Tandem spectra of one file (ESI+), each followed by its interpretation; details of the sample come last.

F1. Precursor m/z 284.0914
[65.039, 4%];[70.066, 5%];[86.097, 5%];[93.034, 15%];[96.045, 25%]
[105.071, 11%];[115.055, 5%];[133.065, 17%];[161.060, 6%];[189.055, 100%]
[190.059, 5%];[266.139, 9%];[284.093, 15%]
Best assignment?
Best ion formula, uncertain: C16H14NO4+. Elutes at 444 s.
Annotated peaks: 65.039: C5H5+ | 70.066: C4H8N+ | 93.034: C6H5O+ | 96.045: C5H6NO+ | 105.071: C8H9+ | 115.055: C9H7+ | 133.065: C9H9O+ | 161.060: C10H9O2+ | 189.055: C11H9O3+ (loss of C5H5NO) | 284.093: precursor

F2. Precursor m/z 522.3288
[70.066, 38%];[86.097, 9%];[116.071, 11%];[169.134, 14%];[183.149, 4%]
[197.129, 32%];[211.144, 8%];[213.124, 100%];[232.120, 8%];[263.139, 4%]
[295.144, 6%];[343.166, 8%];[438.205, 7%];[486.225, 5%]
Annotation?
Likely formula C26H43N5O6 ([M+H]+, ion C26H44N5O6+). Class: Polypeptides. Elutes at 449 s.
Annotated peaks: 70.066: C4H8N+ | 86.097: C5H12N+ | 116.071: C5H10NO2+ | 169.134: C9H17N2O+ | 183.149: C10H19N2O+ | 197.129: C10H17N2O2+ | 211.144: C11H19N2O2+ | 213.124: C10H17N2O3+ | 263.139: C14H19N2O3+

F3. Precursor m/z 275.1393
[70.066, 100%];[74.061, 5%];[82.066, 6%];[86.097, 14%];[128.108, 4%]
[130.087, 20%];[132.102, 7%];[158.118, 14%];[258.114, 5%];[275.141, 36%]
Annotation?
Ion formula C15H19N2O3+; adduct and structure open. Elutes at 449 s.
Annotated peaks: 70.066: C4H8N+ | 74.061: C3H8NO+ | 82.066: C5H8N+ | 86.097: C5H12N+ | 128.108: C7H14NO+ | 130.087: C6H12NO2+ | 132.102: C6H14NO2+ | 258.114: C15H16NO3+ (loss of NH3) | 275.141: precursor

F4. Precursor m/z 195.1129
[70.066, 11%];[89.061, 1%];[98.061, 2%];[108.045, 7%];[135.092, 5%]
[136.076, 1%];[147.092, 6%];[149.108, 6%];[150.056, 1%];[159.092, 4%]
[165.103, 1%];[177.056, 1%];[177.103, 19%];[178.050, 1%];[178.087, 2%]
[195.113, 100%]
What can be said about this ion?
Ion formula C10H15N2O2+; adduct and structure open. Elutes at 443 s.
Annotated peaks: 70.066: C4H8N+ | 98.061: C5H8NO+ (loss of C5H7NO) | 108.045: C6H6NO+ (loss of C4H9NO) | 135.092: C8H11N2+ (loss of C2H4O2) | 136.076: C8H10NO+ (loss of C2H5NO) | 147.092: C9H11N2+ (loss of CH4O2) | 149.108: C9H13N2+ (loss of CH2O2) | 150.056: C8H8NO2+ (loss of C2H7N) | 159.092: C10H11N2+ (loss of 2 H2O) | 165.103: C9H13N2O+ (loss of CH2O) | 177.103: C10H13N2O+ (loss of H2O) | 178.087: C10H12NO2+ (loss of NH3) | 195.113: precursor

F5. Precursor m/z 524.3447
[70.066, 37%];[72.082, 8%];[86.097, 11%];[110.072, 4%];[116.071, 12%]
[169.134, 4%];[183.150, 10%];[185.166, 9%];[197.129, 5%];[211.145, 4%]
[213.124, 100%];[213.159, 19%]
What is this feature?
Ion formula C26H46N5O6+; adduct and structure open. Class: Polypeptides. Elutes at 445 s.
Annotated peaks: 70.066: C4H8N+ | 72.082: C4H10N+ | 86.097: C5H12N+ | 110.072: C5H8N3+ | 116.071: C5H10NO2+ | 169.134: C9H17N2O+ | 183.150: C10H19N2O+ | 185.166: C10H21N2O+ | 197.129: C10H17N2O2+ | 211.145: C11H19N2O2+ | 213.124: C10H17N2O3+

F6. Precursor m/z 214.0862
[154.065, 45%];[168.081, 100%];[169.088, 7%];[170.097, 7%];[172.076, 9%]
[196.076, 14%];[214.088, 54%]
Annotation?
Ion formula C13H12NO2+; adduct and structure open. Elutes at 446 s.
Annotated peaks: 154.065: C11H8N+ (loss of C2H4O2) | 168.081: C12H10N+ (loss of CH2O2) | 170.097: C12H12N+ (loss of CO2) | 172.076: C11H10NO+ (loss of C2H2O) | 196.076: C13H10NO+ (loss of H2O) | 214.088: precursor

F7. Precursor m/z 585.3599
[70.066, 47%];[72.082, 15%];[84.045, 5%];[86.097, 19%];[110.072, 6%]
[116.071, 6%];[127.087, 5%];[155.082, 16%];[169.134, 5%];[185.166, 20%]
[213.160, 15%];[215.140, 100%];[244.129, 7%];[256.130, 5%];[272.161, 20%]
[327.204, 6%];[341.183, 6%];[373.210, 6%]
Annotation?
Likely formula C27H48N6O8 ([M+H]+, ion C27H49N6O8+). Class: Polypeptides. Elutes at 442 s.
Annotated peaks: 70.066: C4H8N+ | 72.082: C4H10N+ | 84.045: C4H6NO+ | 86.097: C5H12N+ | 110.072: C5H8N3+ | 116.071: C5H10NO2+ | 127.087: C6H11N2O+ | 155.082: C7H11N2O2+ | 169.134: C9H17N2O+ | 185.166: C10H21N2O+ | 213.160: C11H21N2O2+ | 215.140: C10H19N2O3+ | 256.130: C11H18N3O4+ | 272.161: C12H22N3O4+ | 341.183: C15H25N4O5+ | 373.210: C16H29N4O6+

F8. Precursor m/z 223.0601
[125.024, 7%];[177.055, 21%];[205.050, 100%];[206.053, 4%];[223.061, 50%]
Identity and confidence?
Likely formula C11H10O5 ([M+H]+, ion C11H11O5+). Elutes at 446 s.
Annotated peaks: 125.024: C6H5O3+ (loss of C5H6O2) | 177.055: C10H9O3+ (loss of CH2O2) | 205.050: C11H9O4+ (loss of H2O) | 223.061: precursor

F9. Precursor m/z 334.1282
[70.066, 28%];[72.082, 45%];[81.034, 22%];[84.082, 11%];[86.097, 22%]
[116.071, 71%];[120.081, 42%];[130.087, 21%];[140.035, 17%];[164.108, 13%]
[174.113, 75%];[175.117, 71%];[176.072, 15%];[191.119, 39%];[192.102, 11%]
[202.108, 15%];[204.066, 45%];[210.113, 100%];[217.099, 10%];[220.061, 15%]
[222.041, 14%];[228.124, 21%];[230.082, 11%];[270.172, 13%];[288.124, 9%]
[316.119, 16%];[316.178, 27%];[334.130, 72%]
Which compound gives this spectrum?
Likely formula C17H19NO6 ([M+H]+, ion C17H20NO6+). Elutes at 449 s.
Annotated peaks: 70.066: C4H8N+ | 72.082: C4H10N+ | 81.034: C5H5O+ | 84.082: C5H10N+ | 86.097: C5H12N+ | 116.071: C5H10NO2+ | 120.081: C8H10N+ | 130.087: C6H12NO2+ | 140.035: C6H6NO3+ | 164.108: C10H14NO+ | 176.072: C10H10NO2+ | 192.102: C11H14NO2+ | 202.108: C9H16NO4+ | 204.066: C11H10NO3+ | 210.113: C11H16NO3+ | 220.061: C11H10NO4+ | 222.041: C10H8NO5+ | 230.082: C13H12NO3+ | 288.124: C16H18NO4+ (loss of CH2O2) | 316.119: C17H18NO5+ (loss of H2O) | 334.130: precursor

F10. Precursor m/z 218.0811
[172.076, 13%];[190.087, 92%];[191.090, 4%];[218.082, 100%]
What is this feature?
Ion formula C12H12NO3+; adduct and structure open. Elutes at 447 s.
Annotated peaks: 172.076: C11H10NO+ (loss of CH2O2) | 190.087: C11H12NO2+ (loss of CO) | 218.082: precursor

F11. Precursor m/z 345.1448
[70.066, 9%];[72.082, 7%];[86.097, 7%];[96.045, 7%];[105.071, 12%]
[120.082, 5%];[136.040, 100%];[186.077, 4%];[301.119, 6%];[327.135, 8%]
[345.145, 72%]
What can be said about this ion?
Likely formula C18H20N2O5 ([M+H]+, ion C18H21N2O5+). Elutes at 445 s.
Annotated peaks: 70.066: C4H8N+ | 72.082: C4H10N+ | 86.097: C5H12N+ | 96.045: C5H6NO+ | 105.071: C8H9+ | 120.082: C8H10N+ | 136.040: C7H6NO2+ | 186.077: C8H12NO4+ | 301.119: C16H17N2O4+ (loss of C2H4O) | 327.135: C18H19N2O4+ (loss of H2O) | 345.145: precursor

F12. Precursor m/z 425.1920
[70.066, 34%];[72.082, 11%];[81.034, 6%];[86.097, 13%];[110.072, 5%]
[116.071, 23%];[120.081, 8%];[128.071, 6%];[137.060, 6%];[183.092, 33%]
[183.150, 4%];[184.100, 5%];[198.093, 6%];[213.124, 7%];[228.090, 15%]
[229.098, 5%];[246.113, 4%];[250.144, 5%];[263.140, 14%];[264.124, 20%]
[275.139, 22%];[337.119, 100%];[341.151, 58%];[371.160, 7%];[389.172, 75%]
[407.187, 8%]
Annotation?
Likely formula C20H28N2O8 ([M+H]+, ion C20H29N2O8+). Class: Carboxylic acids and derivatives. Elutes at 446 s.
Candidates for C20H28N2O8 [M+H]+, with the chance of each: O=C(CNC(Cc1ccccc1)C(=O)N1CCCC1C(=O)O)C(O)C(O)C(O)CO (in silico), p=0.10 | O=C(O)C1CCCN1C(=O)C(Cc1ccccc1)NCC1(O)OC(CO)C(O)C1O (in silico), p=0.03 | something else, p=0.87
Annotated peaks: 70.066: C4H8N+ | 72.082: C4H10N+ | 81.034: C5H5O+ | 86.097: C5H12N+ | 116.071: C5H10NO2+ | 120.081: C8H10N+ | 128.071: C6H10NO2+ | 137.060: C8H9O2+ | 183.092: C12H11N2+ | 183.150: C10H19N2O+ | 198.093: C13H12NO+ | 213.124: C10H17N2O3+ | 228.090: C13H12N2O2+• | 229.098: C13H13N2O2+ | 246.113: C14H16NO3+ | 263.140: C14H19N2O3+ | 264.124: C14H18NO4+ | 275.139: C15H19N2O3+ | 337.119: C19H17N2O4+ (loss of CH12O4) | 341.151: C19H21N2O4+ (loss of CH8O4) | 389.172: C20H25N2O6+ (loss of 2 H2O)

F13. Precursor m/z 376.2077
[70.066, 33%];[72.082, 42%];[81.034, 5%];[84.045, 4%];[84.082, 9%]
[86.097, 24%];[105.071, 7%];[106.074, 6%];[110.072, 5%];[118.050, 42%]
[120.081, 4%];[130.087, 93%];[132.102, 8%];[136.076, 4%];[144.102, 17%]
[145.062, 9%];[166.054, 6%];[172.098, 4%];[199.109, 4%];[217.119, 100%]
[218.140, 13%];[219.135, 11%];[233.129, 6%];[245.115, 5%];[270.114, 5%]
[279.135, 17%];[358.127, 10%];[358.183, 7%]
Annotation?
Likely formula C16H29N3O7 ([M+H]+, ion C16H30N3O7+). Elutes at 449 s.
Annotated peaks: 70.066: C4H8N+ | 72.082: C4H10N+ | 81.034: C5H5O+ | 84.045: C4H6NO+ | 84.082: C5H10N+ | 86.097: C5H12N+ | 105.071: C8H9+ | 110.072: C5H8N3+ | 118.050: C4H8NO3+ | 120.081: C8H10N+ | 130.087: C6H12NO2+ | 132.102: C6H14NO2+ | 136.076: C8H10NO+ | 144.102: C7H14NO2+ | 145.062: C5H9N2O3+ | 172.098: C8H14NO3+ | 199.109: C9H15N2O3+ | 217.119: C9H17N2O4+ | 218.140: C10H20NO4+ | 219.135: C9H19N2O4+ | 233.129: C13H17N2O2+ | 245.115: C10H17N2O5+ | 279.135: C14H19N2O4+ (loss of C2H11NO3)

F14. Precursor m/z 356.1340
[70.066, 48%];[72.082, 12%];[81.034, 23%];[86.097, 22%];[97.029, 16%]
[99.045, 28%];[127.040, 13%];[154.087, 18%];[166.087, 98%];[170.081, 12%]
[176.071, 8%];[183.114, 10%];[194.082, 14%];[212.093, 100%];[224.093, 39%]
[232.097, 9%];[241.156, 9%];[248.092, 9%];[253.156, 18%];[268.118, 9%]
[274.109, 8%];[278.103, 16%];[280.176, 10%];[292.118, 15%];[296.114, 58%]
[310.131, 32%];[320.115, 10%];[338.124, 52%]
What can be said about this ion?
Ion formula C16H22NO8+; adduct and structure open. Elutes at 445 s.
Annotated peaks: 70.066: C4H8N+ | 72.082: C4H10N+ | 81.034: C5H5O+ | 86.097: C5H12N+ | 97.029: C5H5O2+ | 99.045: C5H7O2+ | 127.040: C6H7O3+ | 154.087: C8H12NO2+ | 166.087: C9H12NO2+ | 170.081: C8H12NO3+ | 176.071: C10H10NO2+ | 194.082: C10H12NO3+ | 212.093: C10H14NO4+ | 224.093: C11H14NO4+ | 248.092: C13H14NO4+ | 274.109: C15H16NO4+ (loss of CH6O4) | 278.103: C14H16NO5+ (loss of C2H6O3) | 292.118: C15H18NO5+ (loss of CH2O2 + H2O) | 296.114: C14H18NO6+ (loss of C2H4O2) | 310.131: C15H20NO6+ (loss of CH2O2) | 320.115: C16H18NO6+ (loss of 2 H2O) | 338.124: C16H20NO7+ (loss of H2O)

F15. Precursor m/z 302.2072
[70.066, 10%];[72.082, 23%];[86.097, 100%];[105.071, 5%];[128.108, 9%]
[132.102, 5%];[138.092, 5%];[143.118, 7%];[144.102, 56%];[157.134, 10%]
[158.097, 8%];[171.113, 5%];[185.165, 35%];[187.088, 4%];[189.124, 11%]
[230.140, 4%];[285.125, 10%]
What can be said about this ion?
Likely formula C14H27N3O4 ([M+H]+, ion C14H28N3O4+). Elutes at 444 s.
Annotated peaks: 70.066: C4H8N+ | 72.082: C4H10N+ | 86.097: C5H12N+ | 105.071: C8H9+ | 128.108: C7H14NO+ | 132.102: C6H14NO2+ | 138.092: C8H12NO+ | 143.118: C7H15N2O+ | 144.102: C7H14NO2+ | 157.134: C8H17N2O+ | 158.097: C11H12N+ | 171.113: C8H15N2O2+ | 185.165: C10H21N2O+ | 189.124: C8H17N2O3+ | 230.140: C11H20NO4+ (loss of C3H8N2)

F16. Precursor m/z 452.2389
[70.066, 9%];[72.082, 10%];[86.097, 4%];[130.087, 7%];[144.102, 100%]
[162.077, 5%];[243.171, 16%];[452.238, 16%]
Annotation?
Likely formula C22H33N3O7 ([M+H]+, ion C22H34N3O7+). Class: Carboxylic acids and derivatives. Elutes at 446 s.
Annotated peaks: 70.066: C4H8N+ | 72.082: C4H10N+ | 86.097: C5H12N+ | 130.087: C6H12NO2+ | 144.102: C7H14NO2+ | 162.077: C6H12NO4+ | 243.171: C12H23N2O3+ | 452.238: precursor

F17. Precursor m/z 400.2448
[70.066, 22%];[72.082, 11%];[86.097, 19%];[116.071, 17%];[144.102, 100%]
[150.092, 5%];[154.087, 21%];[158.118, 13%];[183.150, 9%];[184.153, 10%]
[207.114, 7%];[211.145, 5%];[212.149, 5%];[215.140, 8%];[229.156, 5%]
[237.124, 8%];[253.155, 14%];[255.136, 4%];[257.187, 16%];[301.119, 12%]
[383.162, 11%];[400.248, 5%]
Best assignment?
Likely formula C19H33N3O6 ([M+H]+, ion C19H34N3O6+). Elutes at 446 s.
Annotated peaks: 70.066: C4H8N+ | 72.082: C4H10N+ | 86.097: C5H12N+ | 116.071: C5H10NO2+ | 144.102: C7H14NO2+ | 150.092: C9H12NO+ | 154.087: C8H12NO2+ | 158.118: C8H16NO2+ | 183.150: C10H19N2O+ | 207.114: C11H15N2O2+ | 211.145: C11H19N2O2+ | 215.140: C10H19N2O3+ | 229.156: C11H21N2O3+ | 237.124: C12H17N2O3+ | 253.155: C13H21N2O3+ | 255.136: C12H19N2O4+ | 257.187: C13H25N2O3+ | 400.248: precursor

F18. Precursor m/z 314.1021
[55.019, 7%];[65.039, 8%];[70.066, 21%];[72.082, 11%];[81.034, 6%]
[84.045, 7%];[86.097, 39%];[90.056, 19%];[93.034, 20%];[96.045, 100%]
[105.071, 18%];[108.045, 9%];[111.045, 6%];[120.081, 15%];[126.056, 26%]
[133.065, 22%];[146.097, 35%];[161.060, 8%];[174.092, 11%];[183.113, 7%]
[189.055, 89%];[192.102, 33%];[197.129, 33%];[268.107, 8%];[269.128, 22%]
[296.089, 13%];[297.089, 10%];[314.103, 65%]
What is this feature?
Best ion formula, uncertain: C17H16NO5+. Elutes at 443 s.
Annotated peaks: 55.019: C3H3O+ | 65.039: C5H5+ | 70.066: C4H8N+ | 81.034: C5H5O+ | 84.045: C4H6NO+ | 90.056: C3H8NO2+ | 93.034: C6H5O+ | 96.045: C5H6NO+ | 105.071: C8H9+ | 108.045: C6H6NO+ | 111.045: C6H7O2+ | 120.081: C8H10N+ | 126.056: C6H8NO2+ | 133.065: C9H9O+ | 146.097: C10H12N+ | 161.060: C10H9O2+ | 174.092: C11H12NO+ | 189.055: C11H9O3+ | 314.103: precursor

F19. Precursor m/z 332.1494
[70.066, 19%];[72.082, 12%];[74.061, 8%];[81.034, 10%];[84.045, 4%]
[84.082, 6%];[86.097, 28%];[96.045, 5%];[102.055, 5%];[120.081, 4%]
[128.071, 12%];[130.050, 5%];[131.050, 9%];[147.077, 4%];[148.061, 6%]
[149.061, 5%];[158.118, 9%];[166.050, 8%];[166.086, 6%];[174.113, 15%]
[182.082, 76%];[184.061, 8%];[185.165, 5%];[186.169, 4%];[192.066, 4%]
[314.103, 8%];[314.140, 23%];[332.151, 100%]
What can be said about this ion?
Likely formula C18H21NO5 ([M+H]+, ion C18H22NO5+). Elutes at 443 s.
Annotated peaks: 70.066: C4H8N+ | 72.082: C4H10N+ | 74.061: C3H8NO+ | 81.034: C5H5O+ | 84.045: C4H6NO+ | 84.082: C5H10N+ | 86.097: C5H12N+ | 96.045: C5H6NO+ | 102.055: C4H8NO2+ | 120.081: C8H10N+ | 128.071: C6H10NO2+ | 130.050: C5H8NO3+ | 131.050: C9H7O+ | 148.061: C5H10NO4+ | 149.061: C9H9O2+ | 158.118: C8H16NO2+ | 166.050: C8H8NO3+ | 166.086: C9H12NO2+ | 174.113: C8H16NO3+ | 182.082: C9H12NO3+ | 184.061: C8H10NO4+ | 192.066: C10H10NO3+ | 314.140: C18H20NO4+ (loss of H2O) | 332.151: precursor

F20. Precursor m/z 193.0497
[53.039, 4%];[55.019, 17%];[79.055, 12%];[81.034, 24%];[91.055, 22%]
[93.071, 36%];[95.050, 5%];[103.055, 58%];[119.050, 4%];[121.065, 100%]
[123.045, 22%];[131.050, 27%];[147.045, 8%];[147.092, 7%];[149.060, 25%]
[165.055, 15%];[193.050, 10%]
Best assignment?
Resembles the [M+H-H2O]+ spectrum of Genipin (COC(=O)C1=COC(O)C2C(CO)=CCC12, m/z 209.0808); the precursor differs by -CH4. Ion formula C10H9O4+. Treat the relationship as a lead only. Elutes at 445 s.
Annotated peaks: 53.039: C4H5+ | 55.019: C3H3O+ | 79.055: C6H7+ | 81.034: C5H5O+ | 91.055: C7H7+ | 93.071: C7H9+ (loss of C3O4) | 95.050: C6H7O+ (loss of C4H2O3) | 103.055: C8H7+ (loss of C2H2O4) | 119.050: C8H7O+ (loss of C2H2O3) | 121.065: C8H9O+ (loss of C2O3) | 131.050: C9H7O+ (loss of CH2O3) | 147.045: C9H7O2+ (loss of CH2O2) | 149.060: C9H9O2+ (loss of CO2) | 165.055: C9H9O3+ (loss of CO) | 193.050: precursor

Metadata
Source given for the study: cereal vinegar sediment (food)
Mass spectrometer: Q Exactive HF-X
Run details: method: positive mode, HSS T3, Q Exactive HF-X; extract: 80% methanol; material: cereal vinegar sediment
Study: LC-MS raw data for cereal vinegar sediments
Tags: cereal vinegar sediment, LC-MS
Repository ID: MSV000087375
